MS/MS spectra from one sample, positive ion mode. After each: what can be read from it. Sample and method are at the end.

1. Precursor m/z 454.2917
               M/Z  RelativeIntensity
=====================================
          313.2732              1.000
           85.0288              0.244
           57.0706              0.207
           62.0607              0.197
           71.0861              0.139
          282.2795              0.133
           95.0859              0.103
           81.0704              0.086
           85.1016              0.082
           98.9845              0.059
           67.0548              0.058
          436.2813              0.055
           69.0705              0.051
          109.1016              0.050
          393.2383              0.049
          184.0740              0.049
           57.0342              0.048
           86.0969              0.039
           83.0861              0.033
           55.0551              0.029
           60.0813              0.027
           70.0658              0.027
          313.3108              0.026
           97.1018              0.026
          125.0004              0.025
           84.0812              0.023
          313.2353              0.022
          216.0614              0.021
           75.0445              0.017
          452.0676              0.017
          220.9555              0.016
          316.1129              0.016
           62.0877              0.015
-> LPE 16:0, C21H44NO7P, [M+H]+; lysophosphatidylethanolamine by its class-specific fragments. RT 195 s.

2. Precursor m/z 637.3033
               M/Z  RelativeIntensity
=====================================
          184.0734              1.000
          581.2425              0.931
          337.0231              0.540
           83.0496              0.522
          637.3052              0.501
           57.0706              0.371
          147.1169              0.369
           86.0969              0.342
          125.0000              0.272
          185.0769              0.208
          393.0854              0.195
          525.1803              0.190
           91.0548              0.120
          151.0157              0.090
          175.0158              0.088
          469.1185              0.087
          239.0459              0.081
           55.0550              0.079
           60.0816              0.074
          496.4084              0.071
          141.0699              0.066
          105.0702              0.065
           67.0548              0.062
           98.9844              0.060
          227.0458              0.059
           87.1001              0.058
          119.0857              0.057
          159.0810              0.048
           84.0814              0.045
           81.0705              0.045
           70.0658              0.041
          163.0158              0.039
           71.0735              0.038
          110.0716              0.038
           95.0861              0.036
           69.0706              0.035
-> No annotation. RT 196 s.

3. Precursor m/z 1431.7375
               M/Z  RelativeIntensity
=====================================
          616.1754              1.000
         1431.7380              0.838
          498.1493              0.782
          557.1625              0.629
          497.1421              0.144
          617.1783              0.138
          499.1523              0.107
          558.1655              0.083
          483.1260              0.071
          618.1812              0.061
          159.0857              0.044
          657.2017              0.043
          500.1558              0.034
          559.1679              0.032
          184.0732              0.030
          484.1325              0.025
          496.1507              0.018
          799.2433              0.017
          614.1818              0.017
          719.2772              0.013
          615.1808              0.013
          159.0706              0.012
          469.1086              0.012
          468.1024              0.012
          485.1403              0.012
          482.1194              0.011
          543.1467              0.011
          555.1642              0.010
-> No annotation. RT 196 s.

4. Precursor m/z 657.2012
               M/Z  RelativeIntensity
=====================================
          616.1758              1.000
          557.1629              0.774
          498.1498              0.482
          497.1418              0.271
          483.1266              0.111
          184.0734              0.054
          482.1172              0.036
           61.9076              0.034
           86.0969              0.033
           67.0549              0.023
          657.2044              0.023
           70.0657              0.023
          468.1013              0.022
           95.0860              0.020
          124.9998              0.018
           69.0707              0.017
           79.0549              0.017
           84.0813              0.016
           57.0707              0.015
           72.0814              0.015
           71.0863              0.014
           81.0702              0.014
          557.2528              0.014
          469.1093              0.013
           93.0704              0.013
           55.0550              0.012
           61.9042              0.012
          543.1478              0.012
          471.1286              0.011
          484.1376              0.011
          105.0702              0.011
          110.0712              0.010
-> Not annotated. RT 197 s.

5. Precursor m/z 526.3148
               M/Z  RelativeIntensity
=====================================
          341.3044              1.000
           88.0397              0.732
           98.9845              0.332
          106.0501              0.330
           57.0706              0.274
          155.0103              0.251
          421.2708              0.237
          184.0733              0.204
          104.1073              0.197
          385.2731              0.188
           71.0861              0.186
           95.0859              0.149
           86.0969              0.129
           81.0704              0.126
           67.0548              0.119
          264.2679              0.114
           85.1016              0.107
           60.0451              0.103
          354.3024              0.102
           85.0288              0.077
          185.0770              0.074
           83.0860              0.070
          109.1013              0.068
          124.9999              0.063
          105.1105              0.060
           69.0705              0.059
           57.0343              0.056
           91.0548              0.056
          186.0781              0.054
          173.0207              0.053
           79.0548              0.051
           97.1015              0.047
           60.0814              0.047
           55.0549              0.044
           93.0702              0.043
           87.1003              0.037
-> Lipid LPS 18:0 (C24H48NO9P, [M+H]+); chains and positions are not fixed. RT 198 s.

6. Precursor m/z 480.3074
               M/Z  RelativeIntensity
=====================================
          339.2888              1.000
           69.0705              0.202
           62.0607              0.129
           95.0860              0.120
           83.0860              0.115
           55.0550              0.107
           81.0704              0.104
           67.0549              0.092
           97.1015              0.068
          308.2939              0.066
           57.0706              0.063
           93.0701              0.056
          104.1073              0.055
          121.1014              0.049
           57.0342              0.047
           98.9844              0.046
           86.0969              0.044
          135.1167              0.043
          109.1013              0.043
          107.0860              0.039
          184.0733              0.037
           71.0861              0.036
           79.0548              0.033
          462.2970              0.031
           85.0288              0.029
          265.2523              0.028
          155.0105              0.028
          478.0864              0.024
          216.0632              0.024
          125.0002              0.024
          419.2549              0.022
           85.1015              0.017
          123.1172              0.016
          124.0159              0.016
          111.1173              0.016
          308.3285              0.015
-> Fragments are those of a lysophosphatidylethanolamine. Mass fits LPE 18:1, C23H46NO7P, as [M+H]+. RT 198 s.

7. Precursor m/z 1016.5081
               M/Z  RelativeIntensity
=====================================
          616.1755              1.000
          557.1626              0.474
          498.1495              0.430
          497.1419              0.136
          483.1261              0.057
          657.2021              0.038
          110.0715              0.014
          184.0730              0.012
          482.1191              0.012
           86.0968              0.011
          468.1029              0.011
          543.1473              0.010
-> Unknown. RT 198 s.

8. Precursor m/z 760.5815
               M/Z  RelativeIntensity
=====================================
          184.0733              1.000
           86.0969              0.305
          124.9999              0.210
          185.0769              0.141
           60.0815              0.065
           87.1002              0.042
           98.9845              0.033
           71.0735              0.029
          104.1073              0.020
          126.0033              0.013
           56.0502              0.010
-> Lipid: PC 34:1 (C42H82NO8P, [M+H]+). Sum composition; the individual chains are not resolved. RT 198 s.

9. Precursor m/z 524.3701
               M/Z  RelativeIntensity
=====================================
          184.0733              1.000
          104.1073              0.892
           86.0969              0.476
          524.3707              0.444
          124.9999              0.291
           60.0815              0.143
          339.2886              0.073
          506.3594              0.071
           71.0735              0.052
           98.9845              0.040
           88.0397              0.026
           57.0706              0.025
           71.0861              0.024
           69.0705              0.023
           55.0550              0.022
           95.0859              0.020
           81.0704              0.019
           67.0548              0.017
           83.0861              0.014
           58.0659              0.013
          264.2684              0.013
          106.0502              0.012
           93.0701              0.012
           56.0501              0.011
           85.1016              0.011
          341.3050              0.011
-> lysophosphatidylcholine; LPC 18:0; C26H54NO7P; [M+H]+. RT 200 s.

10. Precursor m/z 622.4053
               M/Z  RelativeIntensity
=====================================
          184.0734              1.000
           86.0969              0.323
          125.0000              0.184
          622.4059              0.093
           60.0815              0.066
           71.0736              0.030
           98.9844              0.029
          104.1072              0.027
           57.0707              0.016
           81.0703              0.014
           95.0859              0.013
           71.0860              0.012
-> C31H61NO9P+; most likely C31H61NO9P as [M]+. No structure assigned. Likely class: Glycerophospholipids. RT 201 s.

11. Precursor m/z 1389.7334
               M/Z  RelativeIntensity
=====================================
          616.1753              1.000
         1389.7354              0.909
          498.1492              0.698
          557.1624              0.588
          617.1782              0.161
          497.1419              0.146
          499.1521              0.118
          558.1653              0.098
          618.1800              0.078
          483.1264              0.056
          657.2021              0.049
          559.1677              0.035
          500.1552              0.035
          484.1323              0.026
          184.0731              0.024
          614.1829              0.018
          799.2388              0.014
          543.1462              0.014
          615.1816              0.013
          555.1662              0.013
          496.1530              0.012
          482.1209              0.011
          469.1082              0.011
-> No annotation. RT 204 s.

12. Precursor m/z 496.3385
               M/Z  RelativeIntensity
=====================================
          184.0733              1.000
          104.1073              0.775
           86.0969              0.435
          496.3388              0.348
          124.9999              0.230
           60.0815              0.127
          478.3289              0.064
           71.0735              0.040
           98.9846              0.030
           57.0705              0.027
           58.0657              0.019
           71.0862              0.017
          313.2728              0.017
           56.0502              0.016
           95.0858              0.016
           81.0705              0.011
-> Fragments are those of a lysophosphatidylcholine. Mass fits LPC 16:0, C24H50NO7P, as [M+H]+. RT 205 s.

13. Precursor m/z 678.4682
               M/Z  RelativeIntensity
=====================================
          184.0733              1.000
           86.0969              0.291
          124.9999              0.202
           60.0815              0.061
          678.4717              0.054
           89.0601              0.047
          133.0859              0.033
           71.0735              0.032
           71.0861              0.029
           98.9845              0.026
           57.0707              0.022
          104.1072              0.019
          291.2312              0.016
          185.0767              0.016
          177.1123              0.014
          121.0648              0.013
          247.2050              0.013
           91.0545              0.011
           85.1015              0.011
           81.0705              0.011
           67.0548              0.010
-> Ion formula C35H69NO9P+; adduct and structure open. Likely class: Glycerophospholipids. RT 206 s.

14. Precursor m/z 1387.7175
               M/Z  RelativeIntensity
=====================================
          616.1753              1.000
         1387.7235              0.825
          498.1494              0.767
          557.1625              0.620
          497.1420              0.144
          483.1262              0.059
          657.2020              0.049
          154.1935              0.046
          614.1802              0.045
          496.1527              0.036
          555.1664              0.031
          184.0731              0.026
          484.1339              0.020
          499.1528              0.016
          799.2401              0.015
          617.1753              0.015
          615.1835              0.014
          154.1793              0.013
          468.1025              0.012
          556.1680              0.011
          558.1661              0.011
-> Unknown. RT 207 s.

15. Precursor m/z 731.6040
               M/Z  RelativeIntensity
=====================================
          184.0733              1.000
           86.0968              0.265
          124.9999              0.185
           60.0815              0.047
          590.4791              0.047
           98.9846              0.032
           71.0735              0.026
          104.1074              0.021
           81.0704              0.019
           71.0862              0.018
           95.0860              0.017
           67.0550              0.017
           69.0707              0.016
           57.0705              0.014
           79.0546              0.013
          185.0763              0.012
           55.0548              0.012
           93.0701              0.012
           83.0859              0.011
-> Fragments are those of a sphingomyelin. Mass fits SM 36:1;O2, C41H83N2O6P, as [M+H]+. RT 207 s.

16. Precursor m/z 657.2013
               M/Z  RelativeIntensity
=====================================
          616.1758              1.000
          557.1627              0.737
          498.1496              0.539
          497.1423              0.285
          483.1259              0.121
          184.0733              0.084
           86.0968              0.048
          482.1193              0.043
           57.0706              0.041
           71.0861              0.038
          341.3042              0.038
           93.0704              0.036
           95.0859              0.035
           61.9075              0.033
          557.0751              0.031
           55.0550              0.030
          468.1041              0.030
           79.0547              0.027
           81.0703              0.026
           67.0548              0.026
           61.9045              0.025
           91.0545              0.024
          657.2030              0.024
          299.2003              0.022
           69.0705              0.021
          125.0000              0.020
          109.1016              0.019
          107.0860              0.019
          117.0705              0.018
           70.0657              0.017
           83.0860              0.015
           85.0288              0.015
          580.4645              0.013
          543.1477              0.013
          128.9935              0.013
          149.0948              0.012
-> Unassigned. RT 209 s.

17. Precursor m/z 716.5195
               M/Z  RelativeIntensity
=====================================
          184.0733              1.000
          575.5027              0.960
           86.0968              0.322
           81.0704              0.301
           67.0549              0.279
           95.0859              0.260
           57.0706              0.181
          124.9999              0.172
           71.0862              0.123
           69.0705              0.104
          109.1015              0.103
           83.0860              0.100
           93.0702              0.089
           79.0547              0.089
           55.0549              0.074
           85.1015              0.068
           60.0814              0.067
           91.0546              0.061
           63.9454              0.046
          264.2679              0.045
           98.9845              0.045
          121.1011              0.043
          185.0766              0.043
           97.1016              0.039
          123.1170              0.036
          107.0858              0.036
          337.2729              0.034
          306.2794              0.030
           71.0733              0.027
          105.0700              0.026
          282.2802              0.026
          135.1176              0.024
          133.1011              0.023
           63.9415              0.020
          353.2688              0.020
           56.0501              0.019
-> Ion formula C39H75NO8P+; adduct and structure open. Likely class: Glycerophospholipids. RT 210 s.

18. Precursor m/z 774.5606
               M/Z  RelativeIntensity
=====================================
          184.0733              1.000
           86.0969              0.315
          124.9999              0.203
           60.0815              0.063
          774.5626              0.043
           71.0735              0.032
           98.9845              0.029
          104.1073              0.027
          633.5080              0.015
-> Ion formula C42H81NO9P+; adduct and structure open. Likely class: Glycerophospholipids. RT 212 s.

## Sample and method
Species: Golden Syrian hamster
Acquired on: Q Exactive Plus
Sample metadata: treatment: antibiotics; health: infected with Leishmania donovani; method: C8 column, positive mode, Q Exactive Plus; material: spleen
Title: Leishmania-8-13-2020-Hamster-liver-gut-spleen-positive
